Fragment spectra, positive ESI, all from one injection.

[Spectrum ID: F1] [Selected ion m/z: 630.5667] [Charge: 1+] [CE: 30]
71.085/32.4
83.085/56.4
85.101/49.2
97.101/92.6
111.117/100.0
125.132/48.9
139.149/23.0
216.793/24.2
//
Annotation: C37H76NO6+; most likely C37H72O6 as [M+NH4]+. No structure assigned. Observed at 739 s.
Fragment ions: 139.149 = C10H19+ | 125.132 = C9H17+ | 111.117 = C8H15+ | 97.101 = C7H13+ | 85.101 = C6H13+ | 83.085 = C6H11+ | 71.085 = C5H11+
Chance of each structure for C37H72O6 [M+NH4]+: CC(CCCCCCCCCCCCCCCCCCCCCCCCCCCCC(=O)O)OC1OC(C)C(O)CC1O 0.18 | something else 0.82

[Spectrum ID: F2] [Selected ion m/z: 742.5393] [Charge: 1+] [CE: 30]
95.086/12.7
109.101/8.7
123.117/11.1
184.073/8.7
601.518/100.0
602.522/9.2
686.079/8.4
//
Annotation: Composition C41H77NO8P+; not identified further. Observed at 742 s.
Fragment ions: 601.518 = C39H69O4+ | 184.073 = C5H15NO4P+ | 123.117 = C9H15+ | 109.101 = C8H13+ | 95.086 = C7H11+

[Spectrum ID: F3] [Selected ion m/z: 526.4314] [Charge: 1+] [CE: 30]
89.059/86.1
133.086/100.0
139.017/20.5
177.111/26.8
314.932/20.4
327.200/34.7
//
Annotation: C27H60NO8+; most likely C27H56O8 as [M+NH4]+. No structure assigned. Observed at 739 s.
Fragment ions: 327.200 = C14H31O8+
Chance of each structure for C27H56O8 [M+NH4]+: CCCCCCCCCCCCCOCCOCCOCCOCCOCCOCCOCCO 0.19 | CCCCCCCCCCCC(C)OCCOCCOCCOCCOCCOCCOCCO (in silico) 0.10 | something else 0.71

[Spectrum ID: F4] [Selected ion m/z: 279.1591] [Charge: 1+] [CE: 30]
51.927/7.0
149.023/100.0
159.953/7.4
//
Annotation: Composition C16H23O4+; not identified further. Likely class: Benzene and substituted derivatives. Observed at 747 s.
Fragment ions: 149.023 = C8H5O3+
Chance of each structure for C16H22O4 [M+H]+: Dibutyl phthalate, CCCCOC(=O)c1ccccc1C(=O)OCCCC 0.26 | Diisobutyl phthalate, CC(C)COC(=O)c1ccccc1C(=O)OCC(C)C 0.06 | Octyl hydrogen phthalate, CCCCCCCCOC(=O)c1ccccc1C(=O)O 0.05 | something else 0.63

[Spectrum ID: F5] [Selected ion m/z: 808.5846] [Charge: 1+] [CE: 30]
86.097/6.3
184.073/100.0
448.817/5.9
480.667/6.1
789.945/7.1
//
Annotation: Fragments are those of a phosphatidylcholine. Mass fits PC 38:5, C46H82NO8P, as [M+H]+. Observed at 742 s.
Fragment ions: 184.073 = C5H15NO4P+ | 86.097 = C5H12N+

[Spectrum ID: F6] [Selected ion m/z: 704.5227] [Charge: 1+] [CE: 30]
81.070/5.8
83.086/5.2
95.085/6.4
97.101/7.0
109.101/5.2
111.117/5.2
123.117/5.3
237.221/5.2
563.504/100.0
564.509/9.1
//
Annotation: PE 33:1, C38H74NO8P, [M+H]+; phosphatidylethanolamine by its class-specific fragments. Observed at 742 s.
Fragment ions: 563.504 = C36H67O4+ | 237.221 = C16H29O+ | 123.117 = C9H15+ | 111.117 = C8H15+ | 109.101 = C8H13+ | 97.101 = C7H13+ | 95.085 = C7H11+ | 83.086 = C6H11+ | 81.070 = C6H9+

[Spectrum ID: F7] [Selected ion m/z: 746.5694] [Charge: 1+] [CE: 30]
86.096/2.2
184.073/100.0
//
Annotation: C41H81NO8P+; most likely C41H80NO8P as [M+H]+. No structure assigned. Observed at 743 s.
Fragment ions: 184.073 = C5H15NO4P+

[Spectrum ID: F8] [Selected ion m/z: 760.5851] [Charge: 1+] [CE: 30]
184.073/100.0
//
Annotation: C42H83NO8P+; most likely C42H82NO8P as [M+H]+. No structure assigned. Likely class: Glycerophospholipids. Observed at 742 s.
Fragment ions: 184.073 = C5H15NO4P+

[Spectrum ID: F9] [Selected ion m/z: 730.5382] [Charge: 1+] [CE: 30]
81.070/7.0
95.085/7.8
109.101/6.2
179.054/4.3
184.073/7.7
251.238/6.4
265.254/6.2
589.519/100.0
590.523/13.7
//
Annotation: Composition C40H77NO8P+; not identified further. Observed at 747 s.
Fragment ions: 589.519 = C38H69O4+ | 184.073 = C5H15NO4P+ | 109.101 = C8H13+ | 95.085 = C7H11+ | 81.070 = C6H9+

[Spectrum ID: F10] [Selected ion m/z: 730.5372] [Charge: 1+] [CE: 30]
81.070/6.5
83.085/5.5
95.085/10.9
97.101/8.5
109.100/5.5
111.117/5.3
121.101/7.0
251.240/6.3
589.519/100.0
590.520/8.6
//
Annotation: Fragments are those of a phosphatidylethanolamine. Mass fits PE 35:2, C40H76NO8P, as [M+H]+. Observed at 740 s.
Fragment ions: 589.519 = C38H69O4+ | 121.101 = C9H13+ | 111.117 = C8H15+ | 109.100 = C8H13+ | 97.101 = C7H13+ | 95.085 = C7H11+ | 83.085 = C6H11+ | 81.070 = C6H9+

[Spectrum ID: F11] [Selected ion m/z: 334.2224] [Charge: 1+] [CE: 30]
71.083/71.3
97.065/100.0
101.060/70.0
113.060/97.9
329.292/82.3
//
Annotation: Composition C16H32NO6+; not identified further. Observed at 746 s.
Fragment ions: 113.060 = C6H9O2+ | 101.060 = C5H9O2+ | 97.065 = C6H9O+

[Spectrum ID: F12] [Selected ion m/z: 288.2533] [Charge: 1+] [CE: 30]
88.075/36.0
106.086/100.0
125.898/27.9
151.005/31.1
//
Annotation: C16H34NO3+; most likely C16H33NO3 as [M+H]+. No structure assigned. Observed at 744 s.
Fragment ions: 106.086 = C4H12NO2+ | 88.075 = C4H10NO+
Chance of each structure for C16H33NO3 [M+H]+: Lauryl diethanolamide, CCCCCCCCCCCC(=O)N(CCO)CCO 0.32 | something else 0.68

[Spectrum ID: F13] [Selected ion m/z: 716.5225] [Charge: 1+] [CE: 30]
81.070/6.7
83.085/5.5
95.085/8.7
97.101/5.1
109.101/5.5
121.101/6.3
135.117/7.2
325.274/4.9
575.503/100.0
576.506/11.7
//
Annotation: Level 3: PE 34:2 | C39H74NO8P | [M+H]+. Observed at 742 s.
Fragment ions: 575.503 = C37H67O4+ | 325.274 = C20H37O3+ | 135.117 = C10H15+ | 121.101 = C9H13+ | 109.101 = C8H13+ | 97.101 = C7H13+ | 95.085 = C7H11+ | 83.085 = C6H11+ | 81.070 = C6H9+

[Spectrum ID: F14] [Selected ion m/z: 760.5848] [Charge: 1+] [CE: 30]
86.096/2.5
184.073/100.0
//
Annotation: C42H83NO8P+; most likely C42H82NO8P as [M+H]+. No structure assigned. Observed at 748 s.
Fragment ions: 184.073 = C5H15NO4P+

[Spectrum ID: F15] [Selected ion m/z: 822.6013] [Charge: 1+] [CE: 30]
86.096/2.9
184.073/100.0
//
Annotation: Best ion formula, uncertain: C47H85NO8P+. Observed at 747 s.
Fragment ions: 184.073 = C5H15NO4P+

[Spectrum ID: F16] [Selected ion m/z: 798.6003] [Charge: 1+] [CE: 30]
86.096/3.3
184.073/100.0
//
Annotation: Best ion formula, uncertain: C45H85NO8P+. Observed at 744 s.
Fragment ions: 184.073 = C5H15NO4P+

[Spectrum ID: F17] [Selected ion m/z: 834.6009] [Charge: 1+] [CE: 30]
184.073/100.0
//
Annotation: [M+H]+ of PC 40:6, C48H84NO8P (rule-based lipid annotation). Sum composition; the individual chains are not resolved. Observed at 742 s.
Fragment ions: 184.073 = C5H15NO4P+

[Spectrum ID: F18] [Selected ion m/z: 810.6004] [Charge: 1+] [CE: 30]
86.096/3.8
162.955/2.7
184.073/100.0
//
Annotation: PC 38:4, C46H84NO8P, [M+H]+; phosphatidylcholine by its class-specific fragments. Sum composition; the individual chains are not resolved. Observed at 744 s.
Fragment ions: 184.073 = C5H15NO4P+

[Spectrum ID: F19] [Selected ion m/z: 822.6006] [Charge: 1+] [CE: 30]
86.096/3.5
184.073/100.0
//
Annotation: Best ion formula, uncertain: C47H85NO8P+. Observed at 740 s.
Fragment ions: 184.073 = C5H15NO4P+

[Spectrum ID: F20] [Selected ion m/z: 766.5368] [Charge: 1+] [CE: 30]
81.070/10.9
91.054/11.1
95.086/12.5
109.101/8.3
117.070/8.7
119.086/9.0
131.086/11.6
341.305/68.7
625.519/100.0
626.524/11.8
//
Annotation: Composition C43H77NO8P+; not identified further. Observed at 747 s.
Fragment ions: 625.519 = C41H69O4+ | 341.305 = C21H41O3+ | 131.086 = C10H11+ | 119.086 = C9H11+ | 117.070 = C9H9+ | 109.101 = C8H13+ | 95.086 = C7H11+ | 91.054 = C7H7+ | 81.070 = C6H9+

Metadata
MS platform: Thermo Orbitrap ID-X Tribrid
Study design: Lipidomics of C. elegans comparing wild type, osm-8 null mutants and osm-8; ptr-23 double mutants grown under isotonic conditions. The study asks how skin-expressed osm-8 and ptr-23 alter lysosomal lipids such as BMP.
Run type: pooled QC
Method: positive mode lipidomics, C18
Sample: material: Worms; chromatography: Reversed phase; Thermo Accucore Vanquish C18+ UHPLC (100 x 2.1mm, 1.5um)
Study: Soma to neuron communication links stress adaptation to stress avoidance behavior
